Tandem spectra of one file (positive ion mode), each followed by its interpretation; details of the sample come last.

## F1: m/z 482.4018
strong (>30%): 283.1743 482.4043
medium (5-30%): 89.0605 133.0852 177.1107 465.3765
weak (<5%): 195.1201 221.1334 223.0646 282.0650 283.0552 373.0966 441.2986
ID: C25H56NO7+; most likely C25H52O7 as [M+NH4]+. No structure assigned. Class: Organooxygen compounds. Confidence 0.93. RT = 0.1 min.
Peak assignments: 482.4043 = C25H56NO7+ (precursor) | 465.3765 = C25H53O7+ (loss of NH3) | 283.1743 = C12H27O7+
Candidates for C25H52O7 [M+NH4]+, with the chance of each: 20% CCCCCCCCCCCCCOCCOCCOCCOCCOCCOCCO | 10% CCCCCCCCCCCC(C)OCCOCCOCCOCCOCCOCCO (in silico) | 70% other

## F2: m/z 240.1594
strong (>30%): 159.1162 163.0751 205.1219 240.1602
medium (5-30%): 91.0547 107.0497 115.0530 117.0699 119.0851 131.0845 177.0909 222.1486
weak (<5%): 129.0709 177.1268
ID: Composition C13H22NO3+; not identified further. Class: Phenylpropanoic acids. Confidence 1.00. RT = 0.4 min.
Peak assignments: 240.1602 = C13H22NO3+ (precursor) | 222.1486 = C13H20NO2+ (loss of H2O) | 205.1219 = C13H17O2+ (loss of H2O + NH3) | 177.0909 = C11H13O2+ (loss of C2H9NO) | 163.0751 = C10H11O2+ (loss of C3H11NO) | 159.1162 = C12H15+ (loss of CH7NO3) | 119.0851 = C9H11+ | 117.0699 = C9H9+ | 107.0497 = C7H7O+ | 91.0547 = C7H7+

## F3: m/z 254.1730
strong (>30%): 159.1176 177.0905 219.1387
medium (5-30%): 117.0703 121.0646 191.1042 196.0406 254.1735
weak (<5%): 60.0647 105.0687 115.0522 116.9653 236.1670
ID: C14H24NO3+; most likely C14H20O3 as [M+NH4]+. No structure assigned. Class: Prenol lipids. Confidence 0.96. RT = 0.6 min.
Peak assignments: 254.1735 = C14H24NO3+ (precursor) | 219.1387 = C14H19O2+ (loss of H2O + NH3) | 177.0905 = C11H13O2+ (loss of C3H11NO) | 159.1176 = C12H15+ (loss of C2H9NO3) | 121.0646 = C8H9O+ | 117.0703 = C9H9+

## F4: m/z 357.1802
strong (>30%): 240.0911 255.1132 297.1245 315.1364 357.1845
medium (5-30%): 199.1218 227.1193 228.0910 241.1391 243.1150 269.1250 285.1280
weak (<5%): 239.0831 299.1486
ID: Composition C20H25N2O4+; not identified further. Confidence 0.91. RT = 0.6 min.
Peak assignments: 357.1845 = C20H25N2O4+ (precursor) | 315.1364 = C17H19N2O4+ (loss of C3H6) | 297.1245 = C17H17N2O3+ (loss of C3H8O) | 255.1132 = C15H15N2O2+ | 243.1150 = C14H15N2O2+ | 240.0911 = C14H12N2O2+• | 239.0831 = C14H11N2O2+ | 228.0910 = C13H12N2O2+• | 227.1193 = C14H15N2O+

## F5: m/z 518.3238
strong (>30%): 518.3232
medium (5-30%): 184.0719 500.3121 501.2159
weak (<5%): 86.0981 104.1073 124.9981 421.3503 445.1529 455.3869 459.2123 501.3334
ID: Lipid: LPC 18:3 (C26H48NO7P, [M+H]+). RT = 1.2 min.
Peak assignments: 518.3232 = C26H49NO7P+ (precursor) | 500.3121 = C26H47NO6P+ (loss of H2O) | 104.1073 = C5H14NO+

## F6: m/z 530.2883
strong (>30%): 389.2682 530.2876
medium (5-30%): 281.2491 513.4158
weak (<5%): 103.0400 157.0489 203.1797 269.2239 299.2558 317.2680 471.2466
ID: Composition C26H45NO8P+; not identified further. Class: Glycerophospholipids. Confidence 0.97. RT = 1.5 min.
Peak assignments: 530.2876 = C26H45NO8P+ (precursor) | 389.2682 = C24H37O4+ | 281.2491 = C18H33O2+ | 203.1797 = C15H23+ | 103.0400 = C4H7O3+

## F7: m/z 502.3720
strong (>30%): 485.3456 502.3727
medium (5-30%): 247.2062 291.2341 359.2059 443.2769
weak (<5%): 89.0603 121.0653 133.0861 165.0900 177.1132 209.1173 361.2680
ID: C27H52NO7+; most likely C27H48O7 as [M+NH4]+. No structure assigned. Class: Benzene and substituted derivatives. Confidence 0.90. RT = 1.6 min.
Peak assignments: 502.3727 = C27H52NO7+ (precursor) | 485.3456 = C27H49O7+ (loss of NH3) | 359.2059 = C18H31O7+ | 247.2062 = C17H27O+ | 209.1173 = C12H17O3+ | 121.0653 = C8H9O+
Candidates for C27H48O7 [M+NH4]+, with the chance of each: 13% CCCCCCC(C)(C)c1ccc(OCCOCCOCCOCCOCCOCCO)cc1 | 12% CCCCCCCCCc1ccc(OCCOCCOCCOCCOCCOCCO)cc1 | 75% other

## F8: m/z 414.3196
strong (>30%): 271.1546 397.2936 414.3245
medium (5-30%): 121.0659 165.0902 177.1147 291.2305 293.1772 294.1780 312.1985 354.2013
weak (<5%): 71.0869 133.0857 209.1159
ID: C23H44NO5+; most likely C23H40O5 as [M+NH4]+. No structure assigned. Confidence 0.91. RT = 1.6 min.
Peak assignments: 414.3245 = C23H44NO5+ (precursor) | 397.2936 = C23H41O5+ (loss of NH3) | 271.1546 = C14H23O5+ | 165.0902 = C10H13O2+ | 121.0659 = C8H9O+
Candidates for C23H40O5 [M+NH4]+, with the chance of each: 30% CCCCCCC(C)(C)c1ccc(OCCOCCOCCOCCO)cc1 | 70% other

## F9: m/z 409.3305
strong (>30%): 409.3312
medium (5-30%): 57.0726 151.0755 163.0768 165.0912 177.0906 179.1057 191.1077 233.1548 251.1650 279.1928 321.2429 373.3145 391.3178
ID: Level 4: C25H45O4+. RT = 2.0 min.
Peak assignments: 409.3312 = C25H45O4+ (precursor) | 321.2429 = C20H33O3+ (loss of C5H12O) | 251.1650 = C15H23O3+ | 191.1077 = C12H15O2+ | 179.1057 = C11H15O2+ | 177.0906 = C11H13O2+ | 165.0912 = C10H13O2+ | 163.0768 = C10H11O2+ | 151.0755 = C9H11O2+

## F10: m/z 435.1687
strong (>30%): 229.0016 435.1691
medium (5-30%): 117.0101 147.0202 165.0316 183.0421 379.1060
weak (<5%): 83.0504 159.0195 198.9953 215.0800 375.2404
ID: C19H33O7P2+; most likely C19H32O7P2 as [M+H]+. No structure assigned. Confidence 0.94. RT = 2.0 min.
Peak assignments: 435.1691 = C19H33O7P2+ (precursor) | 379.1060 = C15H25O7P2+ (loss of C4H8) | 229.0016 = C5H11O6P2+ | 165.0316 = C5H10O4P+ | 147.0202 = C5H8O3P+ | 83.0504 = C5H7O+
Candidates for C19H32O7P2 [M+H]+, with the chance of each: 20% CC(C)(C)c1ccc(OP2OCC(CO)(COP(O)O)CO2)c(C(C)(C)C)c1 (in silico) | 80% other

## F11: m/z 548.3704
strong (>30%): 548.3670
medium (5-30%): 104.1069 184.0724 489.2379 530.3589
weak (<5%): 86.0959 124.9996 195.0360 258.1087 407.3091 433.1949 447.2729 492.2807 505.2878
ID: [M+H]+ of LPC 20:2, C28H54NO7P (rule-based lipid annotation). RT = 2.0 min.
Peak assignments: 548.3670 = C28H55NO7P+ (precursor) | 530.3589 = C28H53NO6P+ (loss of H2O) | 184.0724 = C5H15NO4P+ | 124.9996 = C2H6O4P+ | 104.1069 = C5H14NO+ | 86.0959 = C5H12N+

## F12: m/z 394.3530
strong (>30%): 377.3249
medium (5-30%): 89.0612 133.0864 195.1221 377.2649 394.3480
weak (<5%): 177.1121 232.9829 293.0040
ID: C21H48NO5+; most likely C21H44O5 as [M+NH4]+. No structure assigned. Class: Organooxygen compounds. Confidence 0.91. RT = 2.4 min.
Peak assignments: 377.3249 = C21H45O5+ (loss of NH3) | 195.1221 = C8H19O5+
Candidates for C21H44O5 [M+NH4]+, with the chance of each: 13% 2-[2-[2-(2-tridecoxyethoxy)ethoxy]ethoxy]ethanol, CCCCCCCCCCCCCOCCOCCOCCOCCO | 3% 2-[2-[2-[2-(11-methyldodecoxy)ethoxy]ethoxy]ethoxy]ethanol, CC(C)CCCCCCCCCCOCCOCCOCCOCCO | 84% other

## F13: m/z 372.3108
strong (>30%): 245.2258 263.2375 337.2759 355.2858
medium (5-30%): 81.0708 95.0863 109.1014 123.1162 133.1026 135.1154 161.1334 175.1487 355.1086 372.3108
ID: Composition C21H42NO4+; not identified further. Class: Fatty Acyls. Confidence 1.00. RT = 2.4 min.
Peak assignments: 372.3108 = C21H42NO4+ (precursor) | 355.2858 = C21H39O4+ (loss of NH3) | 337.2759 = C21H37O3+ (loss of H2O + NH3) | 263.2375 = C18H31O+ | 245.2258 = C18H29+ | 175.1487 = C13H19+ | 161.1334 = C12H17+ | 123.1162 = C9H15+ | 109.1014 = C8H13+ | 95.0863 = C7H11+ | 81.0708 = C6H9+

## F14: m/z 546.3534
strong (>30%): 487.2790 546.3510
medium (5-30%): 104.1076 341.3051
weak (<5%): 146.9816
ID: C26H54NO7P, seen as [M+Na]+: LPC 18:0. RT = 2.5 min.
Peak assignments: 546.3510 = C26H54NNaO7P+ (precursor) | 487.2790 = C23H45NaO7P+ (loss of C3H9N) | 341.3051 = C21H41O3+ | 146.9816 = C2H5NaO4P+ | 104.1076 = C5H14NO+

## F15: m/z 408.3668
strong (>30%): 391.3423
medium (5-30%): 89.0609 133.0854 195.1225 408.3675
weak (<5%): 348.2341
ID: C22H50NO5+; most likely C22H46O5 as [M+NH4]+. No structure assigned. Confidence 0.94. RT = 2.8 min.
Peak assignments: 408.3675 = C22H50NO5+ (precursor) | 391.3423 = C22H47O5+ (loss of NH3) | 195.1225 = C8H19O5+
Candidates for C22H46O5 [M+NH4]+, with the chance of each: 50% 2-[2-[2-(2-tetradecoxyethoxy)ethoxy]ethoxy]ethanol, CCCCCCCCCCCCCCOCCOCCOCCOCCO | 50% other

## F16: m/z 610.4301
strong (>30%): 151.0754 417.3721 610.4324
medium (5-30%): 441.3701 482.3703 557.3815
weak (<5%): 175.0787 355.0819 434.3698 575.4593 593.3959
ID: C34H60NO8+; most likely C34H56O8 as [M+NH4]+. No structure assigned. Confidence 0.99. RT = 3.1 min.
Peak assignments: 610.4324 = C34H60NO8+ (precursor) | 557.3815 = C34H53O6+ (loss of 2 H2O + NH3) | 482.3703 = C24H52NO8+ | 417.3721 = C28H49O2+ | 151.0754 = C9H11O2+
Candidates for C34H56O8 [M+NH4]+, with the chance of each: 19% Cc1c(OC2OC(C(=O)O)C(O)C(O)C2O)cc2c(c1C)OC(C)(CCCC(C)CCCC(C)CCCC(C)C)CC2 (in silico) | 81% other

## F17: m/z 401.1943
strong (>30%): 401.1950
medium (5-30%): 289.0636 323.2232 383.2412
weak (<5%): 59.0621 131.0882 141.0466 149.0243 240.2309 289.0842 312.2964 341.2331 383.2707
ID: No annotation. RT = 3.3 min

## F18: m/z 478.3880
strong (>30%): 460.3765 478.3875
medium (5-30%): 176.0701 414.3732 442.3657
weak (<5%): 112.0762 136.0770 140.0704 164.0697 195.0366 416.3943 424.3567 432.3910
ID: Composition C29H52NO4+; not identified further. Confidence 0.99. RT = 3.5 min.
Peak assignments: 478.3875 = C29H52NO4+ (precursor) | 460.3765 = C29H50NO3+ (loss of H2O) | 442.3657 = C29H48NO2+ (loss of 2 H2O) | 424.3567 = C29H46NO+ (loss of 3 H2O) | 414.3732 = C28H48NO+ (loss of CH2O2 + H2O) | 176.0701 = C10H10NO2+ | 140.0704 = C7H10NO2+ | 112.0762 = C6H10NO+

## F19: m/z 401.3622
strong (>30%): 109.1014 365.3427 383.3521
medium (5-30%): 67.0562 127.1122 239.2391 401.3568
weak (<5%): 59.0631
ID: C24H49O4+; most likely C24H48O4 as [M+H]+. No structure assigned. Class: Fatty Acyls. Confidence 1.00. RT = 3.7 min.
Peak assignments: 383.3521 = C24H47O3+ (loss of H2O) | 365.3427 = C24H45O2+ (loss of 2 H2O) | 239.2391 = C16H31O+ | 127.1122 = C8H15O+ | 109.1014 = C8H13+

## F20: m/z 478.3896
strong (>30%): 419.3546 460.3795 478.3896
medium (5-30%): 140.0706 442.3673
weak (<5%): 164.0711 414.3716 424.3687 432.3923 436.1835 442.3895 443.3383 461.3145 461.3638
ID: Level 4: C29H52NO4+. RT = 3.9 min.
Peak assignments: 478.3896 = C29H52NO4+ (precursor) | 461.3638 = C29H49O4+ (loss of NH3) | 460.3795 = C29H50NO3+ (loss of H2O) | 442.3673 = C29H48NO2+ (loss of 2 H2O) | 419.3546 = C27H47O3+ (loss of C2H5NO) | 164.0711 = C9H10NO2+ | 140.0706 = C7H10NO2+

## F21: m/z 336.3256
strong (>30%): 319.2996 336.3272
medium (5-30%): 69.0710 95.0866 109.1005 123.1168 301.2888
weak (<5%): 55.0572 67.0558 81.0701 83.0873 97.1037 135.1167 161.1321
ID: Composition C22H42NO+; not identified further. Confidence 0.99. RT = 3.9 min.
Peak assignments: 336.3272 = C22H42NO+ (precursor) | 319.2996 = C22H39O+ (loss of NH3) | 301.2888 = C22H37+ (loss of H2O + NH3) | 161.1321 = C12H17+ | 135.1167 = C10H15+ | 123.1168 = C9H15+ | 109.1005 = C8H13+ | 95.0866 = C7H11+ | 81.0701 = C6H9+ | 69.0710 = C5H9+

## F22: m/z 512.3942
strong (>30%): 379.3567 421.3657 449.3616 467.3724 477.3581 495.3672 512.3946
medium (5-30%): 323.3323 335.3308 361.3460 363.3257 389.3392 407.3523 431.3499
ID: C29H54NO6+; most likely C29H50O6 as [M+NH4]+. No structure assigned. Confidence 0.88. RT = 3.9 min.
Peak assignments: 512.3946 = C29H54NO6+ (precursor) | 495.3672 = C29H51O6+ (loss of NH3) | 477.3581 = C29H49O5+ (loss of H2O + NH3) | 467.3724 = C28H51O5+ (loss of CH3NO) | 449.3616 = C28H49O4+ (loss of CH5NO2) | 431.3499 = C28H47O3+ (loss of CH7NO3) | 421.3657 = C27H49O3+ (loss of C2H5NO3) | 407.3523 = C26H47O3+ | 379.3567 = C25H47O2+ | 363.3257 = C24H43O2+ | 361.3460 = C25H45O+ | 335.3308 = C23H43O+ | 323.3323 = C22H43O+

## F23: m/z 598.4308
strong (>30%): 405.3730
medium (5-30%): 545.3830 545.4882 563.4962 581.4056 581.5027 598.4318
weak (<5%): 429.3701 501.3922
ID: C33H60NO8+; most likely C33H56O8 as [M+NH4]+. No structure assigned. Confidence 0.93. RT = 4.0 min.
Peak assignments: 598.4318 = C33H60NO8+ (precursor) | 581.4056 = C33H57O8+ (loss of NH3) | 545.3830 = C33H53O6+ (loss of 2 H2O + NH3) | 405.3730 = C27H49O2+
Candidates for C33H56O8 [M+NH4]+, with the chance of each: 21% CCCCCCCCCCCCCCCCCCCCCc1cc(O)cc(OC2OC(C(=O)O)C(O)C(O)C2O)c1 (in silico) | 79% other

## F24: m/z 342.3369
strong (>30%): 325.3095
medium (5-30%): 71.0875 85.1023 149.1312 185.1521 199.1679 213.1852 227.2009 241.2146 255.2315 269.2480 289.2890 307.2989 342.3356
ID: Composition C21H44NO2+; not identified further. Confidence 0.91. RT = 4.1 min.
Peak assignments: 342.3356 = C21H44NO2+ (precursor) | 325.3095 = C21H41O2+ (loss of NH3) | 307.2989 = C21H39O+ (loss of H2O + NH3) | 289.2890 = C21H37+ (loss of 2 H2O + NH3) | 269.2480 = C17H33O2+ (loss of C4H11N) | 255.2315 = C16H31O2+ (loss of C5H13N) | 227.2009 = C14H27O2+ | 213.1852 = C13H25O2+ | 85.1023 = C6H13+
Candidates for C21H40O2 [M+NH4]+, with the chance of each: 14% 10-[(1R,2S)-2-octylcyclopropyl]decanoic acid, CCCCCCCCC1CC1CCCCCCCCCC(=O)O | 7% CCCCCCC1CC1CCCCCCCCCCCC(=O)O (in silico) | 79% other

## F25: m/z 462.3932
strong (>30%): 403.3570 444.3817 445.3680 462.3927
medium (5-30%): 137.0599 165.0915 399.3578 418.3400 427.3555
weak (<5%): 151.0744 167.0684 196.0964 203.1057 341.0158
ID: Composition C29H52NO3+; not identified further. Confidence 0.98. RT = 4.1 min.
Peak assignments: 462.3927 = C29H52NO3+ (precursor) | 445.3680 = C29H49O3+ (loss of NH3) | 444.3817 = C29H50NO2+ (loss of H2O) | 427.3555 = C29H47O2+ (loss of H2O + NH3) | 403.3570 = C27H47O2+ (loss of C2H5NO) | 203.1057 = C13H15O2+ | 196.0964 = C10H14NO3+ | 165.0915 = C10H13O2+ | 137.0599 = C8H9O2+

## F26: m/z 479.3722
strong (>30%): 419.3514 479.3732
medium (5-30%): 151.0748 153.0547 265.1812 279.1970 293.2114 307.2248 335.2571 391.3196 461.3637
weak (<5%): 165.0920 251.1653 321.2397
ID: Composition C29H51O5+; not identified further. Confidence 0.93. RT = 4.3 min.
Peak assignments: 479.3732 = C29H51O5+ (precursor) | 461.3637 = C29H49O4+ (loss of H2O) | 419.3514 = C27H47O3+ (loss of C2H4O2) | 391.3196 = C25H43O3+ (loss of C4H8O2) | 335.2571 = C21H35O3+ | 293.2114 = C18H29O3+ | 279.1970 = C17H27O3+ | 265.1812 = C16H25O3+ | 251.1653 = C15H23O3+ | 165.0920 = C10H13O2+ | 153.0547 = C8H9O3+ | 151.0748 = C9H11O2+

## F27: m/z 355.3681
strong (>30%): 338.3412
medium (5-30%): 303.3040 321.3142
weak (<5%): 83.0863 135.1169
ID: Best ion formula, uncertain: C22H47N2O+. Confidence 0.81. RT = 4.6 min.
Peak assignments: 338.3412 = C22H44NO+ (loss of NH3)

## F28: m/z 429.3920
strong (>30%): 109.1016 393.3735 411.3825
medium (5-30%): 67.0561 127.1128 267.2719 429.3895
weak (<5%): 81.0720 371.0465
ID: C26H53O4+; most likely C26H52O4 as [M+H]+. No structure assigned. Class: Fatty Acyls. Confidence 1.00. RT = 4.6 min.
Peak assignments: 429.3895 = C26H53O4+ (precursor) | 411.3825 = C26H51O3+ (loss of H2O) | 393.3735 = C26H49O2+ (loss of 2 H2O) | 127.1128 = C8H15O+ | 109.1016 = C8H13+

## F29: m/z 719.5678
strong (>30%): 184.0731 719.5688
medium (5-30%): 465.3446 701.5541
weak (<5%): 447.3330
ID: C39H80N2O7P+; most likely C39H79N2O7P as [M+H]+. No structure assigned. Confidence 0.92. RT = 4.9 min.
Peak assignments: 719.5688 = C39H80N2O7P+ (precursor) | 465.3446 = C23H50N2O5P+ | 184.0731 = C5H15NO4P+

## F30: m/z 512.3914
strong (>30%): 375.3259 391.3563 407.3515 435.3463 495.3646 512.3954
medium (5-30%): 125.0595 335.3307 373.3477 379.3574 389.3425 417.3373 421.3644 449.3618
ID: C29H54NO6+; most likely C29H50O6 as [M+NH4]+. No structure assigned. Confidence 0.95. RT = 5.0 min.
Peak assignments: 512.3954 = C29H54NO6+ (precursor) | 449.3618 = C28H49O4+ (loss of CH5NO2) | 435.3463 = C27H47O4+ (loss of C2H7NO2) | 417.3373 = C27H45O3+ (loss of C2H9NO3) | 407.3515 = C26H47O3+ | 391.3563 = C26H47O2+ | 389.3425 = C26H45O2+ | 379.3574 = C25H47O2+ | 375.3259 = C25H43O2+ | 373.3477 = C26H45O+ | 335.3307 = C23H43O+ | 125.0595 = C7H9O2+

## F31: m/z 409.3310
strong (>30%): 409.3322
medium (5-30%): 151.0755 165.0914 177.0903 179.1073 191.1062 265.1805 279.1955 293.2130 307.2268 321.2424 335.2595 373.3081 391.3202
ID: Precursor ion composition C25H45O4+; no structure assigned. RT = 5.0 min.
Peak assignments: 409.3322 = C25H45O4+ (precursor) | 391.3202 = C25H43O3+ (loss of H2O) | 335.2595 = C21H35O3+ (loss of C4H10O) | 321.2424 = C20H33O3+ (loss of C5H12O) | 307.2268 = C19H31O3+ | 293.2130 = C18H29O3+ | 279.1955 = C17H27O3+ | 265.1805 = C16H25O3+ | 191.1062 = C12H15O2+ | 179.1073 = C11H15O2+ | 177.0903 = C11H13O2+ | 165.0914 = C10H13O2+ | 151.0755 = C9H11O2+

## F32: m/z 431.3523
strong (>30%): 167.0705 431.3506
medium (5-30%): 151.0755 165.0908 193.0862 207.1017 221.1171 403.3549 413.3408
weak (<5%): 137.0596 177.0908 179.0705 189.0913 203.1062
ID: Composition C28H47O3+; not identified further. Confidence 0.99. RT = 5.5 min.
Peak assignments: 431.3506 = C28H47O3+ (precursor) | 413.3408 = C28H45O2+ (loss of H2O) | 403.3549 = C27H47O2+ (loss of CO) | 221.1171 = C13H17O3+ | 207.1017 = C12H15O3+ | 203.1062 = C13H15O2+ | 193.0862 = C11H13O3+ | 189.0913 = C12H13O2+ | 179.0705 = C10H11O3+ | 177.0908 = C11H13O2+ | 167.0705 = C9H11O3+ | 165.0908 = C10H13O2+ | 151.0755 = C9H11O2+ | 137.0596 = C8H9O2+

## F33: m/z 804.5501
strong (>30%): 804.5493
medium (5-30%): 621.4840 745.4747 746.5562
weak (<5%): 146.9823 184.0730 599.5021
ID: C44H80NNaO8P+; most likely C44H80NO8P as [M+Na]+. No structure assigned. Class: Glycerophospholipids. Confidence 0.91. RT = 6.1 min.
Peak assignments: 804.5493 = C44H80NNaO8P+ (precursor) | 745.4747 = C41H71NaO8P+ (loss of C3H9N) | 146.9823 = C2H5NaO4P+

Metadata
Organism: Homo sapiens
Method: QTOF positive mode
Clinical group: treatment-resistant depression
Treatment: electroconvulsive therapy
Material: blood plasma
Time: baseline before first ECT
Study: Metabolomics Workbench ST000775 - GNPS - Michigan Biomarkers for Refractory Depression (Bluebird) metabolomics pilot study
Keywords: Metabolomics Workbench, ST000775, MS analysis
